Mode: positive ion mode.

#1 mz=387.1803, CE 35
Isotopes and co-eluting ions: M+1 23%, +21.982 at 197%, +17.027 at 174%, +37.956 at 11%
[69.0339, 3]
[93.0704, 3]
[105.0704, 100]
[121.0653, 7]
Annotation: Ion formula C22H27O6+; adduct and structure open. Estimated probability 0.99. Eluted at 9.3 min.
Peaks: m/z 105.0704 C8H9+; m/z 121.0653 C8H9O+

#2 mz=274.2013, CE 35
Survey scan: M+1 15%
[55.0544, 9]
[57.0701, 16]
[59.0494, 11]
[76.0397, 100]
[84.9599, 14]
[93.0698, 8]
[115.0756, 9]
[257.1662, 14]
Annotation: Ion formula C14H28NO4+; adduct and structure open. Class: Carboxylic acids and derivatives. Estimated probability 1.00. Eluted at 9.3 min.
Peaks: m/z 55.0544 C4H7+; m/z 57.0701 C4H9+; m/z 59.0494 C3H7O+; m/z 76.0397 C2H6NO2+; m/z 93.0698 C7H9+; m/z 115.0756 C6H11O2+

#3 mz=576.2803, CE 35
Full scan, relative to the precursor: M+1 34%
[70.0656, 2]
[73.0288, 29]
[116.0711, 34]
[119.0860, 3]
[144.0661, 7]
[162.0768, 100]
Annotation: Formula only (level 4): ion C30H42NO10+; adduct uncertain. Eluted at 9.7 min.
Peaks: m/z 73.0288 C3H5O2+; m/z 162.0768 C6H12NO4+

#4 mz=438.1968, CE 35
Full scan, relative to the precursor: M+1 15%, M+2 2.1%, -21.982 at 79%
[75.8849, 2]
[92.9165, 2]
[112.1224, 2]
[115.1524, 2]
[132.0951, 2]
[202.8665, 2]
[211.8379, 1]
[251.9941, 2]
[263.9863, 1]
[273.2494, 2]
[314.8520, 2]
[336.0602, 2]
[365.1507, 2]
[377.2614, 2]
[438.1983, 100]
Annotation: Not annotated. Eluted at 9.5 min.

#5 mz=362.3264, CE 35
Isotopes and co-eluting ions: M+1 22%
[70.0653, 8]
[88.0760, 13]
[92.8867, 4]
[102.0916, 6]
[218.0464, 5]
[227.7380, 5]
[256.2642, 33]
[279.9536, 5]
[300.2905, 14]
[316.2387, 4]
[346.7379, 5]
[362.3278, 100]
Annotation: Likely formula C20H43NO4 ([M+H]+, ion C20H44NO4+). Estimated probability 0.92. Eluted at 9.4 min.
Peaks: m/z 70.0653 C4H8N+; m/z 88.0760 C4H10NO+; m/z 102.0916 C5H12NO+; m/z 256.2642 C16H34NO+; m/z 300.2905 C18H38NO2+ loss of C2H6O2; m/z 362.3278 precursor
Possible structures for C20H43NO4 [M+H]+ (probability): CCCCCCCCCCCCN(CCO)CCOCCOCCO (in silico): 15%; CCCCCCCCCCCCN(CCOCCO)CCOCCO: 6%; something else: 79%

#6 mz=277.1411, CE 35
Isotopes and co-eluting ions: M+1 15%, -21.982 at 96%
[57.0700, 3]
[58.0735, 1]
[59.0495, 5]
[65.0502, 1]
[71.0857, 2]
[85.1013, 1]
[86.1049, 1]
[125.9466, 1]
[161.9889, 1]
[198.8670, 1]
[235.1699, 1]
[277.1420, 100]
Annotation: Ion formula C14H22NaO4+; adduct and structure open. This ion alone may not settle the call. Estimated probability 0.92. Eluted at 9.3 min.
Peaks: m/z 57.0700 C4H9+; m/z 59.0495 C3H7O+; m/z 71.0857 C5H11+; m/z 85.1013 C6H13+; m/z 277.1420 precursor

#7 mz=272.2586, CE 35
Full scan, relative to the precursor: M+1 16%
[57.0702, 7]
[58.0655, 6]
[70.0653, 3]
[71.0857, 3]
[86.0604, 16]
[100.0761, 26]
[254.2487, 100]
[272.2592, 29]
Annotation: Likely formula C16H33NO2 ([M+H]+, ion C16H34NO2+). Estimated probability 0.80. Eluted at 9.4 min.
Peaks: m/z 57.0702 C4H9+; m/z 58.0655 C3H8N+; m/z 86.0604 C4H8NO+; m/z 100.0761 C5H10NO+; m/z 254.2487 C16H32NO+ loss of H2O; m/z 272.2592 precursor
Possible structures for C16H33NO2 [M+H]+ (probability): CCCCCCCCCCCCN1CCOC(O)C1 (in silico): 11%; something else: 89%

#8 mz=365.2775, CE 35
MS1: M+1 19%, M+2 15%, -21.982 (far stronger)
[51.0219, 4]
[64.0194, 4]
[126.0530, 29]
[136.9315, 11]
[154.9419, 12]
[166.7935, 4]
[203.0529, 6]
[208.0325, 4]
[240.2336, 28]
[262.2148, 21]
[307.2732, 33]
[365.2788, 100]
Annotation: Lauramidopropyl betaine, CCCCCCCCCCCC(=O)NCCC[N+](C)(C)CC(=O)[O-] or a close isomer (C19H38N2O3, [M+Na]+). Class: Carboxylic acids and derivatives. Estimated probability 0.90. Eluted at 9.9 min.
Peaks: m/z 64.0194 C4H2N+; m/z 126.0530 C4H9NNaO2+; m/z 240.2336 C15H30NO+; m/z 262.2148 C15H29NNaO+; m/z 307.2732 C17H36N2NaO+ loss of C2H2O2; m/z 365.2788 precursor
Possible structures for C19H38N2O3 [M+Na]+ (probability): Lauramidopropyl betaine, CCCCCCCCCCCC(=O)NCCC[N+](C)(C)CC(=O)[O-]: 90%; something else: 10%

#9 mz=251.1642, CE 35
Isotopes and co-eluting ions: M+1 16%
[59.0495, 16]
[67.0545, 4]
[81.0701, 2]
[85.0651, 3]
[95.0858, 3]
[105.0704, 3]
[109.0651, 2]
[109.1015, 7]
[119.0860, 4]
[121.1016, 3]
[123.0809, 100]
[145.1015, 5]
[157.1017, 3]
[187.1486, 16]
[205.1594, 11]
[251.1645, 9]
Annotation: Ion formula C15H23O3+; adduct and structure open. Estimated probability 1.00. Eluted at 10.0 min.
Peaks: m/z 59.0495 C3H7O+; m/z 109.1015 C8H13+; m/z 123.0809 C8H11O+; m/z 145.1015 C11H13+; m/z 187.1486 C14H19+ loss of CH2O2 + H2O; m/z 205.1594 C14H21O+ loss of CH2O2; m/z 251.1645 precursor

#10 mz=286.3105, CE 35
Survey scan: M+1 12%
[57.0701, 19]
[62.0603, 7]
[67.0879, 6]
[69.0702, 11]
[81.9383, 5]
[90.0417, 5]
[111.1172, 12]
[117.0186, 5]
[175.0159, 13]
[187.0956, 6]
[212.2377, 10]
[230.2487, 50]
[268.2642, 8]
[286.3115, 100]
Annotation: Ion formula C18H40NO+; adduct and structure open. Estimated probability 0.93. Eluted at 9.6 min.
Peaks: m/z 57.0701 C4H9+; m/z 62.0603 C2H8NO+; m/z 69.0702 C5H9+; m/z 111.1172 C8H15+; m/z 212.2377 C14H30N+ loss of C4H10O; m/z 230.2487 C14H32NO+ loss of C4H8; m/z 286.3115 precursor

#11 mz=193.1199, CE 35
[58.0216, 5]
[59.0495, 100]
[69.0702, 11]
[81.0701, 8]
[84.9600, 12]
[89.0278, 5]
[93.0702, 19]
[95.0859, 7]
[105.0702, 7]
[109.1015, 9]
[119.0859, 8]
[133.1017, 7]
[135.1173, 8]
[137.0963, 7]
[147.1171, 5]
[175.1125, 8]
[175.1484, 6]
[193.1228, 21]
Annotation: Ion formula C12H17O2+; adduct and structure open. Estimated probability 0.92. Eluted at 9.3 min.
Peaks: m/z 59.0495 C3H7O+; m/z 69.0702 C5H9+; m/z 81.0701 C6H9+; m/z 93.0702 C7H9+; m/z 95.0859 C7H11+ loss of C5H6O2; m/z 105.0702 C8H9+ loss of C4H8O2; m/z 109.1015 C8H13+ loss of C4H4O2; m/z 119.0859 C9H11+ loss of C3H6O2; m/z 133.1017 C10H13+ loss of C2H4O2; m/z 135.1173 C10H15+ loss of C2H2O2; m/z 137.0963 C9H13O+ loss of C3H4O; m/z 147.1171 C11H15+ loss of CH2O2; m/z 175.1125 C12H15O+ loss of H2O; m/z 193.1228 precursor
Possible structures for C12H16O2 [M+H]+ (probability): 4-Methyl-2-(1-phenylethyl)-1,3-dioxolane, CC1COC(C(C)c2ccccc2)O1: 22%; something else: 78%

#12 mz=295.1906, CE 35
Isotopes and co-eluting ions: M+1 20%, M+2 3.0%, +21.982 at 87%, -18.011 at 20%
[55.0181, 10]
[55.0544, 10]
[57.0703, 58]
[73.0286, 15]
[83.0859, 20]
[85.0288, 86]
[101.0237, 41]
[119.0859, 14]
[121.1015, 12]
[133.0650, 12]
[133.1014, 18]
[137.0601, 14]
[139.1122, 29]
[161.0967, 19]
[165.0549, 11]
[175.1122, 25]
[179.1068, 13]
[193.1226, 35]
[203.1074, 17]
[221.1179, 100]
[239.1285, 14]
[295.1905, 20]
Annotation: Likely formula C17H26O4 ([M+H]+, ion C17H27O4+). Estimated probability 0.87. Eluted at 9.6 min.
Peaks: m/z 55.0181 C3H3O+; m/z 55.0544 C4H7+; m/z 57.0703 C4H9+; m/z 73.0286 C3H5O2+; m/z 83.0859 C6H11+; m/z 85.0288 C4H5O2+; m/z 101.0237 C4H5O3+; m/z 119.0859 C9H11+; m/z 121.1015 C9H13+; m/z 133.0650 C9H9O+; m/z 133.1014 C10H13+; m/z 137.0601 C8H9O2+; m/z 139.1122 C9H15O+; m/z 161.0967 C11H13O+; m/z 165.0549 C9H9O3+; m/z 175.1122 C12H15O+; m/z 179.1068 C11H15O2+; m/z 193.1226 C12H17O2+; m/z 221.1179 C13H17O3+ loss of C4H10O; m/z 239.1285 C13H19O4+ loss of C4H8; m/z 295.1905 precursor

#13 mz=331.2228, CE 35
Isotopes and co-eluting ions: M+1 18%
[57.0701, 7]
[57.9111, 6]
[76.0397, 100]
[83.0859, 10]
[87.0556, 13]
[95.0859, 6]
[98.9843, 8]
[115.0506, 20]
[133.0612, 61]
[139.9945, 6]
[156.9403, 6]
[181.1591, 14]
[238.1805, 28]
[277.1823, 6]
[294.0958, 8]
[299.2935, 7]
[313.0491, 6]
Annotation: Likely formula C16H30N2O5 ([M+H]+, ion C16H31N2O5+). Class: Carboxylic acids and derivatives. Estimated probability 0.95. Eluted at 9.3 min.
Peaks: m/z 57.0701 C4H9+; m/z 76.0397 C2H6NO2+; m/z 83.0859 C6H11+; m/z 87.0556 C3H7N2O+; m/z 95.0859 C7H11+; m/z 115.0506 C4H7N2O2+; m/z 133.0612 C4H9N2O3+; m/z 181.1591 C12H21O+; m/z 238.1805 C14H24NO2+ loss of C2H7NO3
Possible structures for C16H30N2O5 [M+H]+ (probability): CCCCCCCCCC(O)CC(=O)NCC(=O)NCC(=O)O (in silico): 20%; something else: 80%

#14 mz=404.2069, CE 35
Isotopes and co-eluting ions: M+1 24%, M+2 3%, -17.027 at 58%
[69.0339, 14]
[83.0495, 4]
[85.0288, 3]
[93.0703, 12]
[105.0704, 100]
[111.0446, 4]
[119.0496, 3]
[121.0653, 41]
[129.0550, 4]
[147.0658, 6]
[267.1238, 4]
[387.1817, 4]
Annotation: Likely formula C22H26O6 ([M+NH4]+, ion C22H30NO6+). Estimated probability 0.98. Eluted at 9.3 min.
Peaks: m/z 69.0339 C4H5O+; m/z 93.0703 C7H9+; m/z 105.0704 C8H9+; m/z 121.0653 C8H9O+; m/z 147.0658 C6H11O4+; m/z 267.1238 C14H19O5+
Possible structures for C22H26O6 [M+NH4]+ (probability): Cc1ccc(C2OC3COC(c4ccc(C)cc4)OC3C(C(O)CO)O2)cc1: 47%; Cc1ccc(C2OCC(C(O)C(O)C3COC(c4ccc(C)cc4)O3)O2)cc1: 9%; Cc1ccccc1C1OC2COC(c3ccccc3C)OC2C(C(O)CO)O1: 4%; Cc1ccc(C2OCC(C3OC(c4ccc(C)cc4)OC3C(O)CO)O2)cc1: 3%; something else: 37%

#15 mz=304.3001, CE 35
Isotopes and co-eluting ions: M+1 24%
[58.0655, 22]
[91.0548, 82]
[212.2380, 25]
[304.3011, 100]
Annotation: Ion formula C21H38N+; adduct and structure open. Class: Benzene and substituted derivatives. Estimated probability 1.00. Eluted at 9.6 min.
Peaks: m/z 58.0655 C3H8N+; m/z 91.0548 C7H7+; m/z 212.2380 C14H30N+ loss of C7H8; m/z 304.3011 precursor

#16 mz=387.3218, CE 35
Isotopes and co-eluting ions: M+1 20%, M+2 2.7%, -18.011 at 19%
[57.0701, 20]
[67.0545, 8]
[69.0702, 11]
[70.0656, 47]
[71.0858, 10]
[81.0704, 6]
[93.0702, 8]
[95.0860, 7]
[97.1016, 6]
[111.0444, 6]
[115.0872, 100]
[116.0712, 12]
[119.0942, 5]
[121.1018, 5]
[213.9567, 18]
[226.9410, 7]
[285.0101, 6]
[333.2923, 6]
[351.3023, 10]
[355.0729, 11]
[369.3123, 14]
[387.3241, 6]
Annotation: Ion formula C21H43N2O4+; adduct and structure open. Class: Carboxylic acids and derivatives. Estimated probability 1.00. Eluted at 10.0 min.
Peaks: m/z 57.0701 C4H9+; m/z 67.0545 C5H7+; m/z 69.0702 C5H9+; m/z 70.0656 C4H8N+; m/z 71.0858 C5H11+; m/z 81.0704 C6H9+; m/z 93.0702 C7H9+; m/z 95.0860 C7H11+; m/z 97.1016 C7H13+; m/z 111.0444 C6H7O2+; m/z 115.0872 C5H11N2O+; m/z 116.0712 C5H10NO2+; m/z 121.1018 C9H13+; m/z 333.2923 C21H37N2O+ loss of 3 H2O; m/z 351.3023 C21H39N2O2+ loss of 2 H2O; m/z 369.3123 C21H41N2O3+ loss of H2O; m/z 387.3241 precursor

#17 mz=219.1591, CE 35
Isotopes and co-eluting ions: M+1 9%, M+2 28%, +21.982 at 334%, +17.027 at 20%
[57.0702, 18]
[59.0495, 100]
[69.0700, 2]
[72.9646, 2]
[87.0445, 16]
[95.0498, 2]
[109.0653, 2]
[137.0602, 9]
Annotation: Likely formula C11H22O4 ([M+H]+, ion C11H23O4+). Estimated probability 0.98. Eluted at 9.5 min.
Peaks: m/z 57.0702 C4H9+; m/z 59.0495 C3H7O+; m/z 87.0445 C4H7O2+

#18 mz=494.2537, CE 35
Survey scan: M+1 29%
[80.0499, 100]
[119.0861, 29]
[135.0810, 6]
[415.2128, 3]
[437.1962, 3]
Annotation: Formula only (level 4): ion C29H36NO6+; adduct uncertain. Eluted at 9.7 min.
Peaks: m/z 80.0499 C5H6N+; m/z 119.0861 C9H11+; m/z 135.0810 C9H11O+

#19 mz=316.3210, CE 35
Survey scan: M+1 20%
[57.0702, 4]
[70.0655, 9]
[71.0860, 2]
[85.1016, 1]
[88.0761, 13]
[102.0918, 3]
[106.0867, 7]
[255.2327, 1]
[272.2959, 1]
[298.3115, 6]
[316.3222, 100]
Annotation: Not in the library, but it fragments like Lauryldiethanolamine (CCCCCCCCCCCCN(CCO)CCO) offset by +42.0470 = +C3H6. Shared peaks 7, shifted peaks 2. Ion C19H42NO2+, neutral C19H41NO2. Most simply C3H6 more (longer chain), position undetermined. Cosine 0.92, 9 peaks. Eluted at 9.9 min.
Peaks: m/z 57.0702 C4H9+; m/z 70.0655 C4H8N+; m/z 71.0860 C5H11+; m/z 85.1016 C6H13+; m/z 88.0761 C4H10NO+; m/z 102.0918 C5H12NO+; m/z 106.0867 C4H12NO2+; m/z 272.2959 C17H38NO+ loss of C2H4O; m/z 298.3115 C19H40NO+ loss of H2O; m/z 316.3222 precursor

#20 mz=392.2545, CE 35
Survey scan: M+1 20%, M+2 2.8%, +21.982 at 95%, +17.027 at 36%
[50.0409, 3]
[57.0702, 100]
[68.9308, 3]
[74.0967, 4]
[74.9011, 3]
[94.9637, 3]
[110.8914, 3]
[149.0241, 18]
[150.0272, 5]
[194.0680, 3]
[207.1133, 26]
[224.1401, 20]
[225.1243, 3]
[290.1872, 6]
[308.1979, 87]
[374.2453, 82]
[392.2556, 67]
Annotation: Likely formula C21H33N3O4 ([M+H]+, ion C21H34N3O4+). Estimated probability 0.74. Eluted at 9.8 min.
Peaks: m/z 57.0702 C4H9+; m/z 149.0241 C8H5O3+; m/z 207.1133 C11H15N2O2+; m/z 224.1401 C11H18N3O2+; m/z 290.1872 C16H24N3O2+; m/z 308.1979 C16H26N3O3+ loss of C5H8O; m/z 374.2453 C21H32N3O3+ loss of H2O; m/z 392.2556 precursor
Possible structures for C21H33N3O4 [M+H]+ (probability): CC(C)(C)C(=O)Nc1cc(NC(=O)C(C)(C)C)c(O)c(NC(=O)C(C)(C)C)c1 (in silico): 19%; something else: 81%

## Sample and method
Sample origin: Vibrio cholerae
Acquired on: Thermo Fusion Orbitrap
Run details: material: bacterial cells; method: rp pos; strain: N16961 background; factor: mutanat; sample source: Bacterial origin
Title: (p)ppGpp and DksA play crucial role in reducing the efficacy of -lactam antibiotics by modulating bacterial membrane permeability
